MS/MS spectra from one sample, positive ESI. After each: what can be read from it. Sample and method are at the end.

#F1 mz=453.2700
81.070,527 <C6H9+>
83.086,442 <C6H11+>
87.044,681 <C4H7O2+>
89.060,3955 <C4H9O2+>
95.049,343
99.044,10000 <C5H7O2+>
99.081,1990 <C6H11O+>
100.112,3316
109.101,346
111.044,452 <C6H7O2+>
133.086,3641 <C6H13O3+>
182.154,799
209.165,3728
210.149,3214
226.192,977
326.280,530
336.230,960
435.333,3566
Annotation?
The ion is C21H41O10+. Another ion of the same compound would help confirm this. It comes off at 6.5 min.

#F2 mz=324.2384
81.070,573 <C6H9+>
83.086,800 <C6H11+>
87.044,5151 <C4H7O2+>
89.060,1204 <C4H9O2+>
101.060,899 <C5H9O2+>
103.075,9458 <C5H11O2+>
121.086,6689 <C5H13O3+>
131.070,1339 <C6H11O3+>
139.112,968 <C9H15O+>
147.102,735 <C7H15O3+>
165.113,574 <C7H17O4+>
183.138,1031
207.123,10000 <C9H19O5+>
225.133,1552 <C9H21O6+>
289.143,889
289.203,1124
307.154,1417
324.239,944 <C15H34NO6+ (precursor)>
Identity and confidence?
C15H34NO6+; most likely C15H30O6 as [M+NH4]+. No structure assigned. It comes off at 6.5 min.

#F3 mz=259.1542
79.055,1205 <C6H7+>
81.070,818 <C6H9+>
83.086,1471 <C6H11+>
93.070,872 <C7H9+>
95.086,561 <C7H11+>
97.101,6470 <C7H13+>
107.086,3176 <C8H11+>
109.101,520 <C8H13+>
111.081,632 <C7H11O+>
125.096,10000 <C8H13O+>
135.080,1971 <C9H11O+>
153.091,1770 <C9H13O2+>
171.102,2196 <C9H15O3+>
189.112,3704 <C9H17O4+>
203.128,5024 <C10H19O4+>
224.136,464
242.148,478
259.154,6152 <C13H23O5+ (precursor)>
Annotation?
The ion is C13H23O5+. It comes off at 6.5 min.

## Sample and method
Acquired on: Q Exactive
Run type: blank
Data set: Moorea2021 Diel PearlJam Recharge
